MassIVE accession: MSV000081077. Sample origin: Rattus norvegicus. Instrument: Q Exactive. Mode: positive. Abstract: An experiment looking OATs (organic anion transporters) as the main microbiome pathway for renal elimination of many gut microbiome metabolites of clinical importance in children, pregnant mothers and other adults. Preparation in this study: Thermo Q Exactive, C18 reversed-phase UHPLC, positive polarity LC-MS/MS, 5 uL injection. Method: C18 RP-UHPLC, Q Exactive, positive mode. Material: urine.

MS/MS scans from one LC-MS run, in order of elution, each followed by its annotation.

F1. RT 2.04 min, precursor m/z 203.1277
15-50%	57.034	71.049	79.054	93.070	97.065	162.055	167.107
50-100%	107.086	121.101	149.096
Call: Likely formula C10H18O4 ([M+H]+, ion C10H19O4+).
Peak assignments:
- 57.034 C3H5O+
- 71.049 C4H7O+
- 79.054 C6H7+
- 93.070 C7H9+
- 97.065 C6H9O+
- 107.086 C8H11+ loss of C2H8O4
- 121.101 C9H13+ loss of CH6O4
- 149.096 C10H13O+ loss of 3 H2O
- 167.107 C10H15O2+ loss of 2 H2O

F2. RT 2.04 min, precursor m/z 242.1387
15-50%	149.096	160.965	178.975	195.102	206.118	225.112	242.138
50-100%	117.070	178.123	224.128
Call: Ion formula C12H20NO4+; adduct and structure open.
Peak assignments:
- 117.070 C9H9+
- 149.096 C10H13O+ loss of C2H7NO3
- 178.123 C11H16NO+ loss of CH2O2 + H2O
- 195.102 C11H15O3+ loss of CH5NO
- 206.118 C12H16NO2+ loss of 2 H2O
- 224.128 C12H18NO3+ loss of H2O
- 225.112 C12H17O4+ loss of NH3
- 242.138 C12H20NO4+ precursor

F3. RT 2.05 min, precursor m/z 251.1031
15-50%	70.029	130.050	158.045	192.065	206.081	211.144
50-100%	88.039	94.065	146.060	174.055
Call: [M+H]+ of C12H14N2O4; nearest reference CC(=O)NC(CC(=O)c1ccccc1N)C(=O)O, or a close isomer.
Peak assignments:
- 70.029 C3H4NO+
- 88.039 C3H6NO2+
- 94.065 C6H8N+
- 130.050 C5H8NO3+
- 146.060 C9H8NO+
- 158.045 C6H8NO4+ loss of C6H7N
- 174.055 C10H8NO2+ loss of C2H7NO2
- 192.065 C10H10NO3+ loss of C2H5NO

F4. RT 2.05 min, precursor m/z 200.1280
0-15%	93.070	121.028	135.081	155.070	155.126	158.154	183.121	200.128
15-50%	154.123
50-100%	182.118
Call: Ion formula C10H18NO3+; adduct and structure open.
Peak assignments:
- 135.081 C9H11O+ loss of CH7NO2
- 154.123 C9H16NO+ loss of CH2O2
- 155.070 C8H11O3+ loss of C2H7N
- 182.118 C10H16NO2+ loss of H2O
- 200.128 C10H18NO3+ precursor

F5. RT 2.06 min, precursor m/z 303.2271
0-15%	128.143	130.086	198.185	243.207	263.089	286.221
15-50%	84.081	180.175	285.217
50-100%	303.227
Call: Likely formula C15H30N2O4 ([M+H]+, ion C15H31N2O4+).
Peak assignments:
- 84.081 C5H10N+
- 128.143 C8H18N+
- 130.086 C6H12NO2+
- 180.175 C12H22N+
- 198.185 C12H24NO+
- 243.207 C13H27N2O2+ loss of C2H4O2
- 285.217 C15H29N2O3+ loss of H2O
- 303.227 C15H31N2O4+ precursor
Possible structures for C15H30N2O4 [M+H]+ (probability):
- CCCCCC(O)CNCCCCC(NC(C)=O)C(=O)O (in silico), p=0.15
- other, p=0.85

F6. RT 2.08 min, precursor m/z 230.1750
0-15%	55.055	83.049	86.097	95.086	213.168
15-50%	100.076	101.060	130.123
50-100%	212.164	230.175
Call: Ion formula C12H24NO3+; adduct and structure open.
Peak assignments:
- 55.055 C4H7+
- 83.049 C5H7O+
- 86.097 C5H12N+
- 95.086 C7H11+
- 100.076 C5H10NO+
- 101.060 C5H9O2+
- 130.123 C7H16NO+
- 212.164 C12H22NO2+ loss of H2O
- 230.175 C12H24NO3+ precursor

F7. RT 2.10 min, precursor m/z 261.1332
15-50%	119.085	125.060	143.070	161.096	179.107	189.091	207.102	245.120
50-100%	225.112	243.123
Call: Likely formula C12H20O6 ([M+H]+, ion C12H21O6+).
Peak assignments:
- 119.085 C9H11+
- 125.060 C7H9O2+
- 143.070 C7H11O3+
- 161.096 C11H13O+
- 179.107 C11H15O2+ loss of CH6O4
- 189.091 C12H13O2+ loss of H8O4
- 207.102 C12H15O3+ loss of 3 H2O
- 225.112 C12H17O4+ loss of 2 H2O
- 243.123 C12H19O5+ loss of H2O

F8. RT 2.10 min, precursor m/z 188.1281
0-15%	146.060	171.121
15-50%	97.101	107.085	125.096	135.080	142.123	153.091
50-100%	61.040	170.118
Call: Likely formula C9H17NO3 ([M+H]+, ion C9H18NO3+).
Peak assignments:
- 97.101 C7H13+ loss of C2H5NO3
- 107.085 C8H11+ loss of CH7NO3
- 125.096 C8H13O+ loss of CH5NO2
- 135.080 C9H11O+ loss of 2 H2O + NH3
- 142.123 C8H16NO+ loss of CH2O2
- 153.091 C9H13O2+ loss of H2O + NH3
- 170.118 C9H16NO2+ loss of H2O
Possible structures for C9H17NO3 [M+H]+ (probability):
- 9-amino-9-oxononanoic acid, NC(=O)CCCCCCCC(=O)O, p=0.52
- 8-amino-7-oxononanoic acid, CC(N)C(=O)CCCCCC(=O)O, p=0.07
- 8-amino-2-methyl-8-oxooctanoic acid, CC(CCCCCC(N)=O)C(=O)O, p=0.05
- other, p=0.36

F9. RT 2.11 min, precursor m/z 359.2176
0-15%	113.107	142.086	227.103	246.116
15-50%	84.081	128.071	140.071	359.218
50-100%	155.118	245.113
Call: Likely formula C17H30N2O6 ([M+H]+, ion C17H31N2O6+). Likely class: Carboxylic acids and derivatives.
Peak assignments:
- 84.081 C5H10N+
- 113.107 C6H13N2+
- 128.071 C6H10NO2+
- 140.071 C7H10NO2+
- 142.086 C7H12NO2+
- 155.118 C8H15N2O+
- 227.103 C10H15N2O4+
- 245.113 C10H17N2O5+
- 359.218 C17H31N2O6+ precursor

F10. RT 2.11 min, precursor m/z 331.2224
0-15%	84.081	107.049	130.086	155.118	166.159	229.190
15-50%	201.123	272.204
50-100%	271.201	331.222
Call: Ion formula C16H31N2O5+; adduct and structure open. This ion alone may not settle the call.
Peak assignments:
- 84.081 C5H10N+
- 107.049 C7H7O+
- 155.118 C8H15N2O+
- 166.159 C11H20N+
- 201.123 C9H17N2O3+
- 229.190 C12H25N2O2+
- 271.201 C14H27N2O3+ loss of C2H4O2
- 331.222 C16H31N2O5+ precursor

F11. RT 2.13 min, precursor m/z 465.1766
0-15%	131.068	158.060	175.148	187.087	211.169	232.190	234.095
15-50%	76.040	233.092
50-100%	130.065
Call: Ion formula C24H25N4O6+; adduct and structure open.
Peak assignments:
- 76.040 C2H6NO2+
- 130.065 C9H8N+
- 158.060 C10H8NO+
- 233.092 C12H13N2O3+

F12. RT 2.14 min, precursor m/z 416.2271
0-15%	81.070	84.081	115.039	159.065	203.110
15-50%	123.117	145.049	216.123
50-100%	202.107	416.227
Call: Likely formula C20H33NO8 ([M+H]+, ion C20H34NO8+).
Peak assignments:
- 81.070 C6H9+
- 84.081 C5H10N+
- 115.039 C5H7O3+
- 123.117 C9H15+
- 145.049 C6H9O4+
- 159.065 C7H11O4+
- 202.107 C9H16NO4+
- 216.123 C10H18NO4+
- 416.227 C20H34NO8+ precursor

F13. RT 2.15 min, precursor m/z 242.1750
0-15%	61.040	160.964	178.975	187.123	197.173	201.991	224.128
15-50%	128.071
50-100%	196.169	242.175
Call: Likely formula C13H23NO3 ([M+H]+, ion C13H24NO3+).
Peak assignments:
- 128.071 C6H10NO2+
- 196.169 C12H22NO+ loss of CH2O2
- 242.175 C13H24NO3+ precursor

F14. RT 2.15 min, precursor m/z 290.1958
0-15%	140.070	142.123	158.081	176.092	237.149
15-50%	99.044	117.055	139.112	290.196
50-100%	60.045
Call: Likely formula C14H27NO5 ([M+H]+, ion C14H28NO5+).
Peak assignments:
- 60.045 C2H6NO+
- 99.044 C5H7O2+
- 117.055 C5H9O3+
- 139.112 C9H15O+
- 140.070 C7H10NO2+
- 142.123 C8H16NO+
- 158.081 C7H12NO3+
- 176.092 C7H14NO4+
- 237.149 C14H21O3+ loss of 2 H2O + NH3
- 290.196 C14H28NO5+ precursor

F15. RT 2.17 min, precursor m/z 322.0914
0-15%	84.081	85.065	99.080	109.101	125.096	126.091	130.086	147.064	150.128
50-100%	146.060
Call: Likely formula C15H15NO7 ([M+H]+, ion C15H16NO7+).
Peak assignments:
- 84.081 C5H10N+
- 126.091 C7H12NO+
- 146.060 C9H8NO+
Possible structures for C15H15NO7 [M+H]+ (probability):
- 8-Hydroxyquinoline glucuronide, O=C(O)C1OC(Oc2cccc3cccnc23)C(O)C(O)C1O, p=0.10
- other, p=0.90

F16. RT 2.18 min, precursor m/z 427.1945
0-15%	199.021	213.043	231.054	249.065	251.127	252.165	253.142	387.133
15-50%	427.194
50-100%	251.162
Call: Likely formula C19H32O9 ([M+Na]+, ion C19H32NaO9+).
Peak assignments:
- 199.021 C6H8NaO6+
- 251.162 C13H24NaO3+
- 427.194 C19H32NaO9+ precursor

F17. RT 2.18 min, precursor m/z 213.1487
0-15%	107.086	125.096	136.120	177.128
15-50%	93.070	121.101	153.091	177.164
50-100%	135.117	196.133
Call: Likely formula C12H20O3 ([M+H]+, ion C12H21O3+).
Peak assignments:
- 93.070 C7H9+
- 107.086 C8H11+
- 121.101 C9H13+ loss of C3H8O3
- 125.096 C8H13O+ loss of C4H8O2
- 135.117 C10H15+ loss of C2H6O3
- 153.091 C9H13O2+ loss of C3H8O
- 177.128 C12H17O+ loss of 2 H2O

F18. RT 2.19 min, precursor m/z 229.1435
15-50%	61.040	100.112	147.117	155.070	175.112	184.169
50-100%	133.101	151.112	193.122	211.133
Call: Likely formula C12H20O4 ([M+H]+, ion C12H21O4+).
Peak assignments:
- 133.101 C10H13+ loss of C2H8O4
- 147.117 C11H15+ loss of CH6O4
- 151.112 C10H15O+ loss of C2H6O3
- 155.070 C8H11O3+ loss of C4H10O
- 175.112 C12H15O+ loss of 3 H2O
- 193.122 C12H17O2+ loss of 2 H2O
- 211.133 C12H19O3+ loss of H2O
Possible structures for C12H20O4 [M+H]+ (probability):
- 11-hydroxy-9,10-dihydrojasmonic acid, CC(O)CCCC1C(=O)CCC1CC(=O)O, p=0.09
- 12-hydroxy-9,10-dihydrojasmonic acid, O=C(O)CC1CCC(=O)C1CCCCCO, p=0.06
- CCC(O)CCC1C(=O)CCC1CC(=O)O (in silico), p=0.03
- other, p=0.82

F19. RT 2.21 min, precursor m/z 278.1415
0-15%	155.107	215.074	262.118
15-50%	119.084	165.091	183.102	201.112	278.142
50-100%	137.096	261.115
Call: Likely formula C12H20O4S ([M+NH4]+, ion C12H24NO4S+).
Peak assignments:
- 137.096 C9H13O+
- 155.107 C9H15O2+
- 165.091 C10H13O2+
- 183.102 C10H15O3+ loss of C2H9NOS
- 201.112 C10H17O4+ loss of C2H7NS
- 215.074 C10H15O3S+ loss of C2H9NO
- 261.115 C12H21O4S+ loss of NH3
- 278.142 C12H24NO4S+ precursor

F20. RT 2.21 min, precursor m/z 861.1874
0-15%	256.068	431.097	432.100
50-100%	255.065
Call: Ion formula C42H37O20+; adduct and structure open.
Peak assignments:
- 255.065 C15H11O4+
- 431.097 C21H19O10+
Possible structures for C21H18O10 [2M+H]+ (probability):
- O=C(O)C1OC(Oc2cc(O)c3c(=O)cc(-c4ccccc4)oc3c2)C(O)C(O)C1O, p=0.13
- daidzein-7-o-glucuronide, O=C(O)C1OC(Oc2ccc3c(=O)c(-c4ccc(O)cc4)coc3c2)C(O)C(O)C1O, p=0.11
- Daidzein 4'-O-glucuronide, O=C(O)C1OC(Oc2ccc(-c3coc4cc(O)ccc4c3=O)cc2)C(O)C(O)C1O, p=0.04
- other, p=0.72

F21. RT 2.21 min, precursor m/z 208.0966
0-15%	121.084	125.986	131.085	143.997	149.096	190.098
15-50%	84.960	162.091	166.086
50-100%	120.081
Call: Level 3: C11H13NO3 | [M+H]+ | N-acetylphenylalanine or isomer | CC(=O)NC(Cc1ccccc1)C(=O)O.
Peak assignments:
- 120.081 C8H10N+ loss of C3H4O3
- 162.091 C10H12NO+ loss of CH2O2
- 166.086 C9H12NO2+ loss of C2H2O

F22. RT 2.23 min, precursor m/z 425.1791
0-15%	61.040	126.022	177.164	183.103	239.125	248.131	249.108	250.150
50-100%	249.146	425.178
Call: Likely formula C19H30O9 ([M+Na]+, ion C19H30NaO9+).
Peak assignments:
- 249.146 C13H22NaO3+
- 425.178 C19H30NaO9+ precursor

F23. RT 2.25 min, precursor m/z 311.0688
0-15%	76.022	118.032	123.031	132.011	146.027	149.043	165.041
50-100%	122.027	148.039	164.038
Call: Likely formula C13H14N2O5S ([M+H]+, ion C13H15N2O5S+). Likely class: Carboxylic acids and derivatives.
Peak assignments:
- 76.022 C2H6NS+
- 118.032 C4H8NOS+
- 122.027 C3H8NO2S+
- 146.027 C5H8NO2S+
- 148.039 C8H6NO2+
- 164.038 C5H10NO3S+

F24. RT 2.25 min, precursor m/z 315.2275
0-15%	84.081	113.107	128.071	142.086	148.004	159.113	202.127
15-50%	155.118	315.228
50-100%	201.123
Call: Likely formula C16H30N2O4 ([M+H]+, ion C16H31N2O4+).
Peak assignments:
- 84.081 C5H10N+
- 113.107 C6H13N2+
- 128.071 C6H10NO2+
- 142.086 C7H12NO2+
- 155.118 C8H15N2O+
- 159.113 C7H15N2O2+
- 201.123 C9H17N2O3+
- 315.228 C16H31N2O4+ precursor
Possible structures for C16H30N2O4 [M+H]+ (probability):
- CCCCCC(=O)CCNCCCCC(NC(C)=O)C(=O)O (in silico), p=0.15
- other, p=0.85

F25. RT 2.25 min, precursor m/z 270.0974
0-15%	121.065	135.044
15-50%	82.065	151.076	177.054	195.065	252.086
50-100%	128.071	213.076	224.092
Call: Likely formula C12H15NO6 ([M+H]+, ion C12H16NO6+).
Peak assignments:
- 82.065 C5H8N+
- 121.065 C8H9O+
- 128.071 C6H10NO2+
- 135.044 C8H7O2+
- 151.076 C9H11O2+
- 177.054 C10H9O3+ loss of C2H7NO3
- 195.065 C10H11O4+ loss of C2H5NO2
- 213.076 C10H13O5+ loss of C2H3NO
- 224.092 C11H14NO4+ loss of CH2O2
- 252.086 C12H14NO5+ loss of H2O

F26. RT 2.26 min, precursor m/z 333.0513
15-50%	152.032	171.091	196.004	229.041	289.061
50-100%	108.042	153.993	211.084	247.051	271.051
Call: Likely formula C13H14N2O5S ([M+Na]+, ion C13H14N2NaO5S+).
Peak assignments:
- 108.042 C4H7NNaO+
- 152.032 C5H7NNaO3+
- 153.993 C4H5NNaO2S+
- 171.091 C11H11N2+
- 211.084 C11H12N2NaO+
- 229.041 C10H10N2NaOS+
- 247.051 C10H12N2NaO2S+ loss of C3H2O3
- 271.051 C12H12N2NaO2S+ loss of CH2O3
- 289.061 C12H14N2NaO3S+ loss of CO2

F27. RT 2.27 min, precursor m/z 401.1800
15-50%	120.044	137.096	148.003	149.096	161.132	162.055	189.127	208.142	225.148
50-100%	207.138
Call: Likely formula C19H28O9 ([M+H]+, ion C19H29O9+).
Peak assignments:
- 137.096 C9H13O+
- 149.096 C10H13O+
- 161.132 C12H17+
- 189.127 C13H17O+
- 207.138 C13H19O2+
- 225.148 C13H21O3+

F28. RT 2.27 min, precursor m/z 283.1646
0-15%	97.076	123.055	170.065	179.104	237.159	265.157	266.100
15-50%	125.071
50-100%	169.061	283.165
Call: Formula only (level 4): C14H22N2O4, [M+H]+.
Peak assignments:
- 97.076 C5H9N2+
- 123.055 C6H7N2O+
- 125.071 C6H9N2O+
- 169.061 C7H9N2O3+
- 283.165 C14H23N2O4+ precursor

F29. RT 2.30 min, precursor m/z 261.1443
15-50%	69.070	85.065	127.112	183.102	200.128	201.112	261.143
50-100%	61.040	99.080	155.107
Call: Likely formula C11H20N2O5 ([M+H]+, ion C11H21N2O5+).
Peak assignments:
- 69.070 C5H9+
- 85.065 C5H9O+
- 99.080 C6H11O+
- 127.112 C8H15O+
- 155.107 C9H15O2+
- 183.102 C10H15O3+ loss of CH6N2O2
- 200.128 C10H18NO3+ loss of CH3NO2
- 201.112 C10H17O4+ loss of CH4N2O
- 261.143 C11H21N2O5+ precursor

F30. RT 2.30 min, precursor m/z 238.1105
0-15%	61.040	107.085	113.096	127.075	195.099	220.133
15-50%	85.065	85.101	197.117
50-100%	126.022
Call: Likely formula C9H19NO4S ([M+H]+, ion C9H20NO4S+).
Peak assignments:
- 85.065 C5H9O+
- 85.101 C6H13+
- 107.085 C8H11+
- 113.096 C7H13O+
- 126.022 C2H8NO3S+
- 127.075 C7H11O2+
Possible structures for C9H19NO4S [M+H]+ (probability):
- Tau-C7:0, CCCCCCC(=O)NCCS(=O)(=O)O (in silico), p=0.12
- other, p=0.88

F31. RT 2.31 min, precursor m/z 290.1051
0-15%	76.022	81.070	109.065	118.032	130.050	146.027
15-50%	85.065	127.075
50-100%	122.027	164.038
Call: Likely formula C12H19NO5S ([M+H]+, ion C12H20NO5S+). Likely class: Carboxylic acids and derivatives.
Peak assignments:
- 76.022 C2H6NS+
- 81.070 C6H9+
- 85.065 C5H9O+
- 109.065 C7H9O+
- 118.032 C4H8NOS+
- 122.027 C3H8NO2S+
- 127.075 C7H11O2+
- 130.050 C5H8NO3+
- 146.027 C5H8NO2S+
- 164.038 C5H10NO3S+

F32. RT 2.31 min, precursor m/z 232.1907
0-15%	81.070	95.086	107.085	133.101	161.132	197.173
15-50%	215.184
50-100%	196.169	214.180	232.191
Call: Ion formula C12H26NO3+; adduct and structure open.
Peak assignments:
- 81.070 C6H9+
- 95.086 C7H11+
- 107.085 C8H11+
- 133.101 C10H13+ loss of C2H13NO3
- 161.132 C12H17+ loss of H9NO3
- 196.169 C12H22NO+ loss of 2 H2O
- 214.180 C12H24NO2+ loss of H2O
- 232.191 C12H26NO3+ precursor

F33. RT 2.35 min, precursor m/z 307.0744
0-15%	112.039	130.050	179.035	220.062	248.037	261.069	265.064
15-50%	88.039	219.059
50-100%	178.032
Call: Likely formula C14H14N2O4S ([M+H]+, ion C14H15N2O4S+).
Peak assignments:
- 88.039 C3H6NO2+
- 112.039 C5H6NO2+
- 130.050 C5H8NO3+
- 178.032 C9H8NOS+
- 219.059 C11H11N2OS+ loss of C3H4O3
- 248.037 C12H10NO3S+ loss of C2H5NO
- 261.069 C13H13N2O2S+ loss of CH2O2
- 265.064 C12H13N2O3S+ loss of C2H2O

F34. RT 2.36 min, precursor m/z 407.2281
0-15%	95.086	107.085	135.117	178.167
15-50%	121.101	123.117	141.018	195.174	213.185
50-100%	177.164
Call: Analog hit: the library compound | CC(O)CCC1C(COC2OC(CO)C(O)C(O)C2O)CC(O)CC1(C)C | [M+H]+ | delta +13.9793 | +O -H2. So [M+H]+ of C19H34O9. Probably CH2 oxidized to a carbonyl; the site is not known. The link is tentative.
Peak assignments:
- 95.086 C7H11+
- 107.085 C8H11+
- 121.101 C9H13+
- 123.117 C9H15+
- 135.117 C10H15+
- 141.018 C6H5O4+
- 177.164 C13H21+
- 195.174 C13H23O+
- 213.185 C13H25O2+

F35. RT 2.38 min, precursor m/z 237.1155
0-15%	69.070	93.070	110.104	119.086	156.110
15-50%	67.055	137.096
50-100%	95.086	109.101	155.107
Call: Ion formula C10H21O4S+; adduct and structure open.
Peak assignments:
- 67.055 C5H7+
- 69.070 C5H9+
- 93.070 C7H9+
- 95.086 C7H11+
- 109.101 C8H13+
- 119.086 C9H11+
- 137.096 C9H13O+
- 155.107 C9H15O2+ loss of CH6O2S

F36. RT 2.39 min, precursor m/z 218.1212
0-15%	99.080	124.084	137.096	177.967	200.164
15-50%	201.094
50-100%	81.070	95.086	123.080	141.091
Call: Tentative composition C10H20NO2S+.
Peak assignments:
- 81.070 C6H9+
- 95.086 C7H11+
- 99.080 C6H11O+
- 123.080 C8H11O+ loss of C2H9NOS
- 137.096 C9H13O+ loss of CH7NOS
- 141.091 C8H13O2+ loss of C2H7NS
- 201.094 C10H17O2S+ loss of NH3

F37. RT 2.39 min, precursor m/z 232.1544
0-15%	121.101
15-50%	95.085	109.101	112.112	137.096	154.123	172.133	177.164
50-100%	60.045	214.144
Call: Ion formula C11H22NO4+; adduct and structure open.
Peak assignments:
- 60.045 C2H6NO+
- 95.085 C7H11+
- 109.101 C8H13+
- 112.112 C7H14N+
- 121.101 C9H13+
- 137.096 C9H13O+ loss of C2H9NO3
- 154.123 C9H16NO+ loss of C2H6O3
- 172.133 C9H18NO2+ loss of C2H4O2
- 214.144 C11H20NO3+ loss of H2O

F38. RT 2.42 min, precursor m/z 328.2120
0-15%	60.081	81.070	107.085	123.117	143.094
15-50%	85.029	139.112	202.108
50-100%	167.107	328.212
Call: Ion formula C17H30NO5+; adduct and structure open.
Peak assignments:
- 60.081 C3H10N+
- 81.070 C6H9+
- 85.029 C4H5O2+
- 107.085 C8H11+
- 123.117 C9H15+
- 139.112 C9H15O+
- 167.107 C10H15O2+
- 202.108 C9H16NO4+
- 328.212 C17H30NO5+ precursor
